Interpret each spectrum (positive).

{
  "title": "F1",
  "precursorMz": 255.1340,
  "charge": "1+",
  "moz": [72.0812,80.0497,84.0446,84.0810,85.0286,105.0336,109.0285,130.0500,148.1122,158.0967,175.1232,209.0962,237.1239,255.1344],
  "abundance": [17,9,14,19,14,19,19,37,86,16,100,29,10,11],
  "ion": ["C4H10N+","C5H6N+","C4H6NO+","C5H10N+","C4H5O2+","C7H5O+","C6H5O2+","C5H8NO3+","C10H14N+","C11H12N+ (loss of CH7NO4)","C11H15N2+ (loss of CH4O4)","","C12H17N2O3+ (loss of H2O)","precursor"]
}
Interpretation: Ion C12H19N2O4+, likely [M+H]+ of C12H18N2O4; structure open. Likely class: Carboxylic acids and derivatives. Elutes at 39 s.
Ranked candidates for C12H18N2O4 [M+H]+: 20% pyrraline, NC(CCCCn1c(C=O)ccc1CO)C(=O)O | 3% CCC=CC=CC(=O)NC(CCC(N)=O)C(=O)O (in silico) | 77% something else

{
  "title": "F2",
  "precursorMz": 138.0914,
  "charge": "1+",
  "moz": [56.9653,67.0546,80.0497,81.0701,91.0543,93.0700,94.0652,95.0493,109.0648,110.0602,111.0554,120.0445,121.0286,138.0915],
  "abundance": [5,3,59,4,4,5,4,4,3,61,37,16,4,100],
  "ion": ["","C5H7+ (loss of C3H5NO)","C5H6N+ (loss of C3H6O)","C6H9+ (loss of C2H3NO)","C7H7+ (loss of CH5NO)","C7H9+ (loss of CH3NO)","C6H8N+ (loss of C2H4O)","C6H7O+ (loss of C2H5N)","C7H9O+ (loss of CH3N)","C6H8NO+ (loss of C2H4)","","","","precursor"]
}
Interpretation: Ion formula C8H12NO+; adduct and structure open. Elutes at 40 s.

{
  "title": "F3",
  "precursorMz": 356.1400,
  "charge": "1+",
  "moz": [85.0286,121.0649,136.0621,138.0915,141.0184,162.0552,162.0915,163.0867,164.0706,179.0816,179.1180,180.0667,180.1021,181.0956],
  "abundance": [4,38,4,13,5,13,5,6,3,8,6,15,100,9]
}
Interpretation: No annotation. Elutes at 41 s.

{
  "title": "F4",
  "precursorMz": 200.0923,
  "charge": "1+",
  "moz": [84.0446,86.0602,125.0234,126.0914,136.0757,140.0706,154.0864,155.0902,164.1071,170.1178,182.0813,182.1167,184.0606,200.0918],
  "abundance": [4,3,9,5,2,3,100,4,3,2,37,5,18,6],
  "ion": ["C4H6NO+","","C6H5O3+ (loss of C3H9NO)","C7H12NO+ (loss of C2H2O3)","","","C8H12NO2+ (loss of CH2O2)","","","","C9H12NO3+ (loss of H2O)","","C8H10NO4+ (loss of CH4)","precursor"]
}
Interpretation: Ion formula C9H14NO4+; adduct and structure open. Elutes at 44 s.

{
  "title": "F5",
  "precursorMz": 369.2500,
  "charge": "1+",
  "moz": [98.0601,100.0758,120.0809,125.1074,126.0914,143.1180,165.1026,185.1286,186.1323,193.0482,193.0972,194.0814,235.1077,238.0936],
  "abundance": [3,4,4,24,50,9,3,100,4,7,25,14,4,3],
  "ion": ["","","C8H10N+","C7H13N2+","C7H12NO+","C7H15N2O+","","C9H17N2O2+","","","C10H13N2O2+","C10H12NO3+","",""]
}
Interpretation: Ion formula C18H33N4O4+; adduct and structure open. Elutes at 44 s.

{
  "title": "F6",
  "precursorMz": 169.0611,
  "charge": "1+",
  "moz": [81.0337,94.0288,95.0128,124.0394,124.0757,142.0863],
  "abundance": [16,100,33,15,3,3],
  "ion": ["C5H5O+ (loss of C2H4N2O2)","C5H4NO+ (loss of C2H5NO2)","C5H3O2+ (loss of C2H6N2O)","C6H6NO2+ (loss of CH3NO)","",""]
}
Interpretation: Ion C7H9N2O3+, likely [M+H]+ of C7H8N2O3; structure open. Elutes at 45 s.

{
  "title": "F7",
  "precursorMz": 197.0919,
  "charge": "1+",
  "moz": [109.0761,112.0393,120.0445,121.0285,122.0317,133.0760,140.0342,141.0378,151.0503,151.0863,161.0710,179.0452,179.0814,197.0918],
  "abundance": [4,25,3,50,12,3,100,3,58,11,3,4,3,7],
  "ion": ["","C5H6NO2+ (loss of C4H7NO)","","C7H5O2+ (loss of C2H8N2O)","","","C6H6NO3+ (loss of C3H7N)","","C7H7N2O2+ (loss of C2H6O)","C8H11N2O+ (loss of CH2O2)","","","","precursor"]
}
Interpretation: Ion C9H13N2O3+, likely [M+H]+ of C9H12N2O3; structure open. Elutes at 45 s.

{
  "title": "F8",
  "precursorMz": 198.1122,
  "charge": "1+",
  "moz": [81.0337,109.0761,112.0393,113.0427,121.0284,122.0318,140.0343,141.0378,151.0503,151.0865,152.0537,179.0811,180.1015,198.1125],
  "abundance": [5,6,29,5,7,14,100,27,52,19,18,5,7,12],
  "ion": ["C5H5O+","","C5H6NO2+ (loss of C5H10O)","","C7H5O2+ (loss of C3H11NO)","","C6H6NO3+ (loss of C4H10)","","","","","","C10H14NO2+ (loss of H2O)","precursor"]
}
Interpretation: Ion formula C10H16NO3+; adduct and structure open. Elutes at 46 s.

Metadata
Source: Homo sapiens
MS platform: Q Exactive
Method: C18 positive ESI, Q Exactive
Material: urine
Extract: methanol
Clinical group: healthy
Dataset: Amerindians UrbanizationGradient
Repository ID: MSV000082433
